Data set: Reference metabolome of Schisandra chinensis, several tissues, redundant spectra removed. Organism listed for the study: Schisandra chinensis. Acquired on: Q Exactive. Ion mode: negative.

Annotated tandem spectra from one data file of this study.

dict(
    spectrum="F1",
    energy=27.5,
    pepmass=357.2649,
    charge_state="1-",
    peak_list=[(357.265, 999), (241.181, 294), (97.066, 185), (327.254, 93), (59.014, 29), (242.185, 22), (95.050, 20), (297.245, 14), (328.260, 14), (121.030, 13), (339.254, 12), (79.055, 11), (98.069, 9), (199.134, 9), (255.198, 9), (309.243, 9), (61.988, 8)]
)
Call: Ion C20H37O5-, likely [M-H]- of C20H38O5; structure open. Estimated probability 0.98.
Annotated peaks: m/z 59.014 C2H3O2-; m/z 95.050 C6H7O-; m/z 97.066 C6H9O-; m/z 121.030 C7H5O2-; m/z 241.181 C14H25O3- (loss of C6H12O2); m/z 297.245 C18H33O3- (loss of C2H4O2); m/z 327.254 C19H35O4- (loss of CH2O); m/z 339.254 C20H35O4- (loss of H2O); m/z 357.265 C20H37O5- precursor

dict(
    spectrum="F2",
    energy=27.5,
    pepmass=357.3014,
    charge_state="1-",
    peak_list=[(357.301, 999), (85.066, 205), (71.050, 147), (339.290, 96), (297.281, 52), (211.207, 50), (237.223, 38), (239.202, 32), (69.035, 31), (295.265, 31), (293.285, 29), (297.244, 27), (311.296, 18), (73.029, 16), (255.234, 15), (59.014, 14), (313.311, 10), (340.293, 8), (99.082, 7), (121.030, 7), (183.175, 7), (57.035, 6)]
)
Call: The ion is C21H41O4-. Estimated probability 1.00.
Annotated peaks: m/z 59.014 C2H3O2-; m/z 69.035 C4H5O-; m/z 71.050 C4H7O-; m/z 73.029 C3H5O2-; m/z 85.066 C5H9O-; m/z 211.207 C14H27O- (loss of C7H14O3); m/z 237.223 C16H29O- (loss of C5H12O3); m/z 239.202 C15H27O2- (loss of C6H14O2); m/z 255.234 C16H31O2- (loss of C5H10O2); m/z 293.285 C20H37O- (loss of CH2O2 + H2O); m/z 295.265 C19H35O2- (loss of C2H6O2); m/z 297.244 C18H33O3- (loss of C3H8O); m/z 297.281 C19H37O2- (loss of C2H4O2); m/z 311.296 C20H39O2- (loss of CH2O2); m/z 339.290 C21H39O3- (loss of H2O); m/z 357.301 C21H41O4- precursor

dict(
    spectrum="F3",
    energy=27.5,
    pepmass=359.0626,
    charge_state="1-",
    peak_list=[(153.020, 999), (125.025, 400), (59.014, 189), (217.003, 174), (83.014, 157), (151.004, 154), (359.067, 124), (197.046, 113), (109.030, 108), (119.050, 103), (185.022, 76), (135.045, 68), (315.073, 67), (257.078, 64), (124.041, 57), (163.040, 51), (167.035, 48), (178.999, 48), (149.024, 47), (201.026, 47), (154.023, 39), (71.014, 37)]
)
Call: Ion C14H15O11-, likely [M-H]- of C14H16O11; structure open. Likely class: Organooxygen compounds. Estimated probability 0.97.
Annotated peaks: m/z 59.014 C2H3O2-; m/z 83.014 C4H3O2-; m/z 109.030 C6H5O2-; m/z 119.050 C8H7O-; m/z 125.025 C6H5O3-; m/z 135.045 C8H7O2-; m/z 149.024 C8H5O3-; m/z 153.020 C7H5O4-; m/z 163.040 C9H7O3- (loss of C5H8O8); m/z 167.035 C8H7O4- (loss of C6H8O7); m/z 197.046 C9H9O5- (loss of C5H6O6); m/z 201.026 C4H9O9- (loss of C10H6O2); m/z 315.073 C13H15O9- (loss of CO2)
Structure candidates for C14H16O11 [M-H]-, most likely first: 0.09 O=C(O)C(=O)c1c(O)cc(OC2OC(CO)C(O)C(O)C2O)cc1O (in silico); 0.04 O=C(O)C(=O)c1c(O)cc(O)cc1OC1OC(CO)C(O)C(O)C1O (in silico); 0.87 not listed
